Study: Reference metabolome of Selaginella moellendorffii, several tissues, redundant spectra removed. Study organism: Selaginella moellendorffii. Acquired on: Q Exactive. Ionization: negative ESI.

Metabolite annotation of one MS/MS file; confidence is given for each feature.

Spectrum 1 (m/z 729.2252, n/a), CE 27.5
59.0137 / 1120 [C2H3O2-]; 71.0138 / 1560 [C3H3O2-]; 89.0244 / 1870 [C3H5O3-]; 101.0246 / 1590 [C4H5O3-]; 108.0217 / 2230 [C6H4O2-•]; 113.0243 / 1000 [C5H5O3-]; 123.0451 / 2120 [C7H7O2-]; 152.0114 / 7070 [C7H4O4-•]; 161.0453 / 790 [C6H9O5-]; 162.0321 / 850; 167.0349 / 9999 [C8H7O4-]; 179.0562 / 870 [C6H11O6-]; 221.0665 / 1070 [C8H13O7-]; 729.2242 / 5497 [C32H41O19- (precursor)]
Call: Likely formula C32H42O19 ([M-H]-, ion C32H41O19-). Estimated probability 0.84.

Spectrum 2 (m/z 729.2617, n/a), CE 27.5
59.0138 / 2549 [C2H3O2-]; 71.0138 / 730 [C3H3O2-]; 89.0244 / 1290 [C3H5O3-]; 101.0243 / 650 [C4H5O3-]; 113.0242 / 500 [C5H5O3-]; 123.0449 / 450 [C7H7O2-]; 135.0453 / 600 [C8H7O2-]; 136.0528 / 880; 151.0762 / 860 [C9H11O2-]; 194.0586 / 650; 195.0662 / 9999 [C10H11O4-]; 209.0816 / 1230 [C11H13O4-]; 567.2088 / 3750 [C27H35O13-]; 729.2623 / 4480 [C33H45O18- (precursor)]
Call: Likely formula C33H46O18 ([M-H]-, ion C33H45O18-). Estimated probability 0.97.

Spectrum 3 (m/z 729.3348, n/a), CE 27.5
59.0137 / 2859 [C2H3O2-]; 71.0138 / 2099 [C3H3O2-]; 73.0293 / 760 [C3H5O2-]; 83.0139 / 760 [C4H3O2-]; 85.0294 / 1400 [C4H5O2-]; 89.0241 / 980 [C3H5O3-]; 101.0245 / 2600 [C4H5O3-]; 113.0244 / 1360 [C5H5O3-]; 116.9286 / 1450; 319.2281 / 2881 [C20H31O3-]; 463.2690 / 340; 481.2825 / 760 [C26H41O8-]; 685.3444 / 9999 [C34H53O14- loss of CO2]; 729.3359 / 640 [C35H53O16- (precursor)]
Call: Likely formula C35H54O16 ([M-H]-, ion C35H53O16-). Estimated probability 0.91.

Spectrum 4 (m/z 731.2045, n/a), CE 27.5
59.0138 / 290; 107.0502 / 420 [C7H7O-]; 119.0501 / 990 [C8H7O-]; 124.0162 / 470; 135.0452 / 1030 [C8H7O2-]; 137.0607 / 780 [C8H9O2-]; 139.0399 / 1290 [C7H7O3-]; 163.0399 / 1150 [C9H7O3-]; 181.0505 / 9999 [C9H9O4-]; 255.0512 / 320; 343.1033 / 6220 [C15H19O9-]
Call: Likely formula C31H40O20 ([M-H]-, ion C31H39O20-). Estimated probability 0.74.

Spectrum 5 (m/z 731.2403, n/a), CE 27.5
59.0136 / 440 [C2H3O2-]; 71.0138 / 480 [C3H3O2-]; 101.0242 / 260; 113.0242 / 240; 123.0085 / 530; 138.0322 / 1190 [C7H6O3-•]; 153.0556 / 1050 [C8H9O3-]; 166.9984 / 730; 182.0220 / 9369 [C8H6O5-•]; 197.0455 / 9999 [C9H9O5-]; 731.2405 / 5322 [C32H43O19- (precursor)]
Call: Likely formula C32H44O19 ([M-H]-, ion C32H43O19-). Likely class: Tannins. Estimated probability 0.98.

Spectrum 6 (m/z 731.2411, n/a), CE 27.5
123.0085 / 320; 138.0323 / 930; 153.0556 / 720 [C8H9O3-]; 166.9990 / 480; 181.0141 / 210; 182.0220 / 6728 [C8H6O5-•]; 196.0375 / 310; 197.0456 / 9999 [C9H9O5-]; 211.0621 / 410 [C10H11O5-]; 239.0563 / 360; 569.1877 / 2810 [C26H33O14-]; 731.2415 / 1720 [C32H43O19- (precursor)]
Call: Likely formula C32H44O19 ([M-H]-, ion C32H43O19-). Likely class: Tannins. Estimated probability 0.98.

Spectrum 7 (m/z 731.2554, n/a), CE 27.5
107.0500 / 1210 [C7H7O-]; 119.0502 / 1689 [C8H7O-]; 135.0450 / 9999 [C8H7O2-]; 149.0605 / 1570 [C9H9O2-]; 165.0556 / 1319 [C9H9O3-]; 341.1029 / 1310 [C19H17O6-]; 355.0812 / 1440; 356.0899 / 1560 [C19H16O7-•]; 358.1063 / 3110 [C19H18O7-•]; 370.1062 / 3659 [C20H18O7-•]; 373.1289 / 4179 [C20H21O7-]; 491.1722 / 1230 [C28H27O8-]; 569.2042 / 5248 [C30H33O11-]; 731.2545 / 8490 [C36H43O16- (precursor)]
Call: Likely formula C36H44O16 ([M-H]-, ion C36H43O16-). Estimated probability 0.94.

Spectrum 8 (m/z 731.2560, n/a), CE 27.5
107.0500 / 1060 [C7H7O-]; 135.0451 / 9999 [C8H7O2-]; 149.0604 / 1070 [C9H9O2-]; 161.0239 / 450 [C9H5O3-]; 165.0552 / 1880 [C9H9O3-]; 313.1073 / 450; 341.1033 / 1120 [C19H17O6-]; 355.0830 / 940 [C19H15O7-]; 358.1061 / 2049 [C19H18O7-•]; 370.1067 / 2959 [C20H18O7-•]; 373.1286 / 3000 [C20H21O7-]; 385.1304 / 580 [C21H21O7-]; 569.1971 / 2209; 731.2557 / 8207 [C36H43O16- (precursor)]
Call: Likely formula C36H44O16 ([M-H]-, ion C36H43O16-). Estimated probability 0.95.

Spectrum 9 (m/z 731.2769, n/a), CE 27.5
59.0138 / 9999 [C2H3O2-]; 71.0137 / 4619 [C3H3O2-]; 73.0295 / 2519 [C3H5O2-]; 85.0294 / 2759 [C4H5O2-]; 87.0085 / 1080 [C3H3O3-]; 89.0242 / 2671 [C3H5O3-]; 96.9600 / 3069; 101.0244 / 3549 [C4H5O3-]; 113.0244 / 4130 [C5H5O3-]; 523.2554 / 1190 [C27H39O10-]; 541.2632 / 2510; 583.2734 / 4289; 601.2881 / 3989 [C29H45O13-]; 643.2984 / 2571 [C31H47O14- loss of C2O4]
Call: Composition C33H47O18-; not identified further. Estimated probability 0.94.

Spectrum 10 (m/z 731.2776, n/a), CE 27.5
59.0138 / 9999 [C2H3O2-]; 71.0138 / 2250 [C3H3O2-]; 73.0293 / 740 [C3H5O2-]; 85.0293 / 1200 [C4H5O2-]; 87.0086 / 340; 89.0241 / 720 [C3H5O3-]; 101.0242 / 1830 [C4H5O3-]; 113.0245 / 2060 [C5H5O3-]; 523.2531 / 1700; 541.2676 / 1750 [C27H41O11-]; 583.2762 / 3491 [C29H43O12-]; 601.2855 / 2070; 643.2961 / 1260 [C31H47O14- loss of C2O4]; 731.2856 / 340 [C33H47O18- (precursor)]
Call: Composition C33H47O18-; not identified further. Estimated probability 0.94.

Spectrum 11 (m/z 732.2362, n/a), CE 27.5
59.0137 / 8217 [C2H3O2-]; 71.0138 / 7861 [C3H3O2-]; 85.0295 / 2240 [C4H5O2-]; 89.0243 / 9247 [C3H5O3-]; 101.0244 / 8251 [C4H5O3-]; 113.0245 / 5707 [C5H5O3-]; 119.0348 / 3640 [C4H7O4-]; 125.0243 / 1910 [C6H5O3-]; 131.0348 / 1839 [C5H7O4-]; 161.0457 / 2839 [C6H9O5-]; 221.0665 / 2419 [C8H13O7-]; 628.2247 / 6059 [C28H38NO15-]; 646.2343 / 3779; 688.2454 / 9999 [C30H42NO17- loss of CO2]
Call: Formula only (level 4): ion C31H42NO19-; adduct uncertain.

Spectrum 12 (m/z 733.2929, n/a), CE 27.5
59.0138 / 9999 [C2H3O2-]; 71.0137 / 3559 [C3H3O2-]; 73.0293 / 960 [C3H5O2-]; 85.0294 / 1899 [C4H5O2-]; 89.0243 / 1620 [C3H5O3-]; 101.0242 / 2629 [C4H5O3-]; 113.0244 / 3269 [C5H5O3-]; 125.0241 / 670 [C6H5O3-]; 525.2711 / 2130 [C27H41O10-]; 543.2808 / 3789 [C27H43O11-]; 561.2915 / 1010 [C27H45O12-]; 585.2924 / 3940 [C29H45O12-]; 603.3027 / 4938 [C29H47O13-]; 645.3141 / 1440 [C31H49O14- loss of C2O4]
Call: Best ion formula, uncertain: C33H49O18-. Estimated probability 0.77.

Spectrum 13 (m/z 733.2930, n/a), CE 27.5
59.0138 / 9999 [C2H3O2-]; 71.0137 / 1269 [C3H3O2-]; 73.0295 / 310; 85.0294 / 1070 [C4H5O2-]; 89.0247 / 280; 96.9598 / 380; 101.0243 / 1429 [C4H5O3-]; 113.0242 / 1300 [C5H5O3-]; 525.2701 / 1140 [C27H41O10-]; 543.2812 / 1300 [C27H43O11-]; 585.2910 / 3269 [C29H45O12-]; 603.3030 / 1290 [C29H47O13-]; 631.6547 / 280; 645.3148 / 2259 [C31H49O14- loss of C2O4]
Call: Best ion formula, uncertain: C33H49O18-. Estimated probability 0.77.

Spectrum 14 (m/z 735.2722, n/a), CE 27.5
59.0138 / 790 [C2H3O2-]; 71.0138 / 200; 89.0242 / 310; 119.0501 / 9999 [C8H7O-]; 163.0400 / 4509 [C9H7O3-]; 325.0930 / 4599 [C15H17O8-]
Call: Formula only (level 4): ion C32H47O19-; adduct uncertain.

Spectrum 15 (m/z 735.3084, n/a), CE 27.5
59.0137 / 9999 [C2H3O2-]; 71.0137 / 3401 [C3H3O2-]; 73.0293 / 920 [C3H5O2-]; 85.0294 / 1970 [C4H5O2-]; 89.0243 / 2259 [C3H5O3-]; 101.0242 / 3091 [C4H5O3-]; 113.0244 / 3620 [C5H5O3-]; 125.0243 / 1280 [C6H5O3-]; 527.2838 / 1810; 545.2971 / 3349 [C27H45O11-]; 563.3076 / 1280 [C27H47O12-]; 587.3074 / 3889 [C29H47O12-]; 605.3188 / 3960 [C29H49O13-]; 647.3276 / 2300 [C31H51O14- loss of C2O4]
Call: Best ion formula, uncertain: C33H51O18-. Estimated probability 0.63.

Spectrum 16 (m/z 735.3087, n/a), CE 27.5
59.0138 / 2519 [C2H3O2-]; 71.0137 / 3340 [C3H3O2-]; 73.0294 / 980 [C3H5O2-]; 83.0138 / 530 [C4H3O2-]; 85.0295 / 1510 [C4H5O2-]; 89.0242 / 1880 [C3H5O3-]; 99.0085 / 600 [C4H3O3-]; 101.0243 / 3850 [C4H5O3-]; 113.0243 / 1710 [C5H5O3-]; 119.0350 / 780 [C4H7O4-]; 125.0240 / 630 [C6H5O3-]; 161.0454 / 970 [C6H9O5-]; 249.1494 / 410 [C15H21O3-]; 735.3091 / 9999 [C33H51O18- (precursor)]
Call: Composition C33H51O18-; not identified further. Likely class: Prenol lipids. Estimated probability 0.97.

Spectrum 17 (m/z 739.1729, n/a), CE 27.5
57.0345 / 1750 [C3H5O-]; 71.0138 / 230; 85.0294 / 9999 [C4H5O2-]; 101.0242 / 230; 111.0086 / 3491 [C5H3O3-]; 119.0499 / 600 [C8H7O-]; 129.0192 / 3220 [C5H5O4-]; 161.0456 / 230; 163.0402 / 890 [C9H7O3-]; 187.0241 / 270; 205.0353 / 4580 [C7H9O7-]; 223.0460 / 7612 [C7H11O8-]; 239.0562 / 300; 369.0825 / 7260 [C16H17O10-]
Call: Composition C32H35O20-; not identified further. Estimated probability 1.00.

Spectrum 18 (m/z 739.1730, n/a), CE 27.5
57.0345 / 1540 [C3H5O-]; 71.0137 / 200; 83.0140 / 410 [C4H3O2-]; 85.0294 / 9999 [C4H5O2-]; 101.0242 / 650 [C4H5O3-]; 111.0087 / 3200 [C5H3O3-]; 119.0500 / 420 [C8H7O-]; 129.0192 / 3579 [C5H5O4-]; 163.0399 / 1369 [C9H7O3-]; 205.0353 / 2370 [C7H9O7-]; 223.0460 / 3469 [C7H11O8-]; 369.0826 / 7641 [C16H17O10-]
Call: Composition C32H35O20-; not identified further. Estimated probability 1.00.

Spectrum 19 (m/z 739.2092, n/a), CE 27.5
59.0137 / 1910 [C2H3O2-]; 71.0138 / 2220 [C3H3O2-]; 73.0293 / 1400 [C3H5O2-]; 75.0086 / 1780 [C2H3O3-]; 85.0294 / 2900 [C4H5O2-]; 87.0086 / 650 [C3H3O3-]; 95.0136 / 660 [C5H3O2-]; 99.0086 / 1080 [C4H3O3-]; 101.0244 / 940 [C4H5O3-]; 113.0243 / 2981 [C5H5O3-]; 173.0452 / 690 [C7H9O5-]; 279.1018 / 670; 297.1129 / 7231 [C18H17O4-]; 695.2191 / 9999 [C32H39O17- loss of CO2]
Call: Likely formula C33H40O19 ([M-H]-, ion C33H39O19-). Estimated probability 0.97.

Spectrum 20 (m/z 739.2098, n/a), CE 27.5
59.0136 / 320; 89.0243 / 310; 101.0242 / 290; 113.0241 / 200; 151.0036 / 260; 227.0351 / 870 [C13H7O4-]; 255.0300 / 2749; 256.0377 / 400; 284.0327 / 9999 [C15H8O6-•]; 285.0408 / 850 [C15H9O6-]; 739.2093 / 4628 [C33H39O19- (precursor)]
Call: C33H40O19, seen as [M-H]-. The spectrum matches Clitorin, CC1OC(OCC2OC(Oc3c(-c4ccc(O)cc4)oc4cc(O)cc(O)c4c3=O)C(OC3OC(C)C(O)C(O)C3O)C(O)C2O)C(O)C(O)C1O (MSI level 2). Isomers are not excluded.

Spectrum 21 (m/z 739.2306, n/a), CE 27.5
59.0139 / 250; 85.0296 / 590 [C4H5O2-]; 89.0245 / 390; 96.9599 / 560; 101.0243 / 430 [C4H5O3-]; 134.0373 / 3779 [C8H6O2-•]; 149.0604 / 1300 [C9H9O2-]; 160.0160 / 950; 175.0398 / 5678 [C10H7O3-]; 178.0276 / 430; 193.0504 / 9740 [C10H9O4-]; 235.0613 / 470 [C12H11O5-]; 369.0826 / 670 [C16H17O10-]; 517.1562 / 9999 [C22H29O14-]
Call: Composition C30H43O21-; not identified further. Estimated probability 0.98.

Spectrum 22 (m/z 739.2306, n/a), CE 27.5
59.0139 / 250; 85.0296 / 590 [C4H5O2-]; 89.0245 / 390; 96.9599 / 560; 101.0243 / 430 [C4H5O3-]; 134.0373 / 3779 [C8H6O2-•]; 149.0604 / 1300 [C9H9O2-]; 160.0160 / 950; 175.0398 / 5678 [C10H7O3-]; 178.0276 / 430; 193.0504 / 9740 [C10H9O4-]; 235.0613 / 470 [C12H11O5-]; 369.0826 / 670 [C16H17O10-]; 517.1562 / 9999 [C22H29O14-]
Call: Composition C30H43O21-; not identified further. Estimated probability 0.98.

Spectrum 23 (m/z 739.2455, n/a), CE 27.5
59.0138 / 9999 [C2H3O2-]; 71.0137 / 2180 [C3H3O2-]; 73.0294 / 4619 [C3H5O2-]; 83.0136 / 710 [C4H3O2-]; 89.0245 / 900 [C3H5O3-]; 101.0243 / 3869 [C4H5O3-]; 113.0243 / 1310 [C5H5O3-]; 119.0348 / 660 [C4H7O4-]; 149.0451 / 660 [C5H9O5-]; 161.0452 / 1360 [C6H9O5-]; 178.0271 / 580; 193.0504 / 680 [C10H9O4-]; 221.0662 / 910 [C8H13O7-]; 325.1283 / 750
Call: Composition C34H43O18-; not identified further. Estimated probability 0.93.

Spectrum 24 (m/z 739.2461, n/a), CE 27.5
59.0138 / 9999 [C2H3O2-]; 71.0137 / 1160 [C3H3O2-]; 73.0293 / 620 [C3H5O2-]; 101.0242 / 1550 [C4H5O3-]; 113.0242 / 840 [C5H5O3-]; 159.0292 / 200; 161.0456 / 680 [C6H9O5-]; 283.1175 / 910; 325.1285 / 2040
Call: Composition C34H43O18-; not identified further. Estimated probability 0.93.

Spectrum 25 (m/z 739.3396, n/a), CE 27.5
59.0137 / 9999 [C2H3O2-]; 71.0136 / 1230 [C3H3O2-]; 73.0292 / 680 [C3H5O2-]; 85.0292 / 650 [C4H5O2-]; 89.0243 / 480 [C3H5O3-]; 101.0243 / 1949 [C4H5O3-]; 113.0240 / 1020 [C5H5O3-]; 161.0453 / 940 [C6H9O5-]; 235.1183 / 2981 [C10H19O6-]; 277.1290 / 3859 [C12H21O7-]; 373.1497 / 370; 417.2140 / 1020 [C20H33O9-]
Call: Best ion formula, uncertain: C33H55O18-. Estimated probability 0.81.

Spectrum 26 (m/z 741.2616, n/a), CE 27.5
59.0137 / 9999 [C2H3O2-]; 71.0137 / 7587 [C3H3O2-]; 89.0242 / 7548 [C3H5O3-]; 101.0242 / 5532 [C4H5O3-]; 113.0242 / 3259 [C5H5O3-]; 119.0347 / 3181 [C4H7O4-]; 125.0241 / 3100 [C6H5O3-]; 166.0268 / 3960 [C8H6O4-•]; 179.0561 / 1980 [C6H11O6-]; 181.0505 / 7997 [C9H9O4-]; 221.0658 / 1980; 323.0983 / 8007 [C12H19O10-]; 417.1564 / 2090 [C22H25O8-]; 741.2609 / 2469 [C34H45O18- (precursor)]
Call: Composition C34H45O18-; not identified further. Estimated probability 1.00.

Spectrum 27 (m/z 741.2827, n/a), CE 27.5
59.0138 / 3720 [C2H3O2-]; 71.0137 / 4021 [C3H3O2-]; 73.0294 / 810 [C3H5O2-]; 85.0292 / 1280 [C4H5O2-]; 89.0243 / 4419 [C3H5O3-]; 101.0243 / 4550 [C4H5O3-]; 113.0245 / 2290 [C5H5O3-]; 119.0349 / 1460 [C4H7O4-]; 125.0242 / 950 [C6H5O3-]; 143.0350 / 840 [C6H7O4-]; 161.0452 / 1510 [C6H9O5-]; 179.0555 / 700 [C6H11O6-]; 221.0669 / 1120 [C8H13O7-]; 681.2617 / 9999 [C29H45O18- loss of C2H4O2]
Call: Best ion formula, uncertain: C31H49O20-. Estimated probability 0.83.

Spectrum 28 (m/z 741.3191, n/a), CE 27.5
59.0138 / 3130 [C2H3O2-]; 71.0137 / 3459 [C3H3O2-]; 73.0293 / 630 [C3H5O2-]; 85.0293 / 670 [C4H5O2-]; 89.0243 / 4528 [C3H5O3-]; 101.0244 / 4121 [C4H5O3-]; 113.0243 / 2450 [C5H5O3-]; 119.0350 / 1970 [C4H7O4-]; 131.0350 / 1290 [C5H7O4-]; 161.0453 / 2040 [C6H9O5-]; 175.1490 / 1760 [C13H19-]; 179.0556 / 830 [C6H11O6-]; 221.0667 / 1720 [C8H13O7-]; 741.3196 / 9999 [C32H53O19- (precursor)]
Call: Best ion formula, uncertain: C32H53O19-. Estimated probability 0.88.

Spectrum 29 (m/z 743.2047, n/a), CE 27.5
123.0451 / 2469 [C7H7O2-]; 125.0244 / 1529 [C6H5O3-]; 165.0555 / 960 [C9H9O3-]; 167.0349 / 4741 [C8H7O4-]; 209.0455 / 9999 [C10H9O5-]; 223.0608 / 850 [C11H11O5-]; 239.0560 / 6630 [C11H11O6-]; 251.0560 / 3049 [C12H11O6-]; 281.0665 / 3059 [C13H13O7-]; 371.0768 / 1860 [C19H15O8-]; 461.1092 / 2700 [C22H21O11-]; 563.1409 / 840 [C26H27O14-]; 653.1682 / 1020; 743.2034 / 5732 [C32H39O20- (precursor)]
Call: Likely formula C32H40O20 ([M-H]-, ion C32H39O20-). Estimated probability 0.99.

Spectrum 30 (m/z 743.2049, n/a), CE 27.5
123.0451 / 1290 [C7H7O2-]; 125.0241 / 1780 [C6H5O3-]; 139.0397 / 850 [C7H7O3-]; 167.0349 / 4870 [C8H7O4-]; 179.0351 / 1240 [C9H7O4-]; 197.0455 / 1310 [C9H9O5-]; 209.0454 / 9999 [C10H9O5-]; 239.0561 / 8300 [C11H11O6-]; 269.0667 / 2810 [C12H13O7-]; 533.1290 / 1260; 563.1368 / 490; 623.1597 / 1340; 653.1737 / 1180 [C29H33O17- loss of C3H6O3]; 743.2036 / 3469 [C32H39O20- (precursor)]
Call: Likely formula C32H40O20 ([M-H]-, ion C32H39O20-). Estimated probability 0.99.

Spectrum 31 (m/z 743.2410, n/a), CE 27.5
59.0137 / 490 [C2H3O2-]; 149.0236 / 1010; 162.0319 / 290; 164.0479 / 2380 [C9H8O3-•]; 179.0715 / 1269 [C10H11O3-]; 187.0763 / 770 [C12H11O2-]; 193.0141 / 460 [C9H5O5-]; 208.0377 / 7377 [C10H8O5-•]; 223.0611 / 9999 [C11H11O5-]; 329.1390 / 1830 [C19H21O5-]; 341.1382 / 260; 521.2010 / 1040; 581.1895 / 1720 [C27H33O14-]; 743.2434 / 770 [C33H43O19- (precursor)]
Call: Likely formula C33H44O19 ([M-H]-, ion C33H43O19-). Estimated probability 0.97.

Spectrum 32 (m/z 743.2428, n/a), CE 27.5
59.0138 / 460 [C2H3O2-]; 71.0138 / 460 [C3H3O2-]; 89.0241 / 510 [C3H5O3-]; 101.0244 / 440 [C4H5O3-]; 108.0217 / 1500 [C6H4O2-•]; 113.0244 / 290; 123.0451 / 1540 [C7H7O2-]; 152.0114 / 4399 [C7H4O4-•]; 167.0349 / 9999 [C8H7O4-]; 683.2189 / 570 [C31H39O17- loss of C2H4O2]; 701.2300 / 950 [C31H41O18- loss of C2H2O]; 743.2341 / 2790 [C33H43O19- (precursor)]
Call: Likely formula C33H44O19 ([M-H]-, ion C33H43O19-). Estimated probability 0.91.

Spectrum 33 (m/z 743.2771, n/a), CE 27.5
172.0522 / 1360; 175.0762 / 1579 [C11H11O2-]; 187.0763 / 9999 [C12H11O2-]; 190.0635 / 1450 [C11H10O3-•]; 204.0789 / 520; 205.0871 / 4870 [C12H13O3-]; 299.1277 / 690; 311.1292 / 1350 [C19H19O4-]; 323.1312 / 530; 329.1396 / 5800 [C19H21O5-]; 341.1399 / 4980 [C20H21O5-]; 359.1503 / 1369 [C20H23O6-]; 503.1941 / 3120 [C26H31O10-]; 521.2033 / 8261 [C26H33O11-]
Call: Composition C34H47O18-; not identified further. Estimated probability 0.90.
Chance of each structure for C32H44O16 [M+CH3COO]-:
Clemastanin B, COc1cc(CC2COC(c3ccc(OC4OC(CO)C(O)C(O)C4O)c(OC)c3)C2CO)ccc1OC1OC(CO)C(O)C(O)C1O 0.12
none of these 0.88
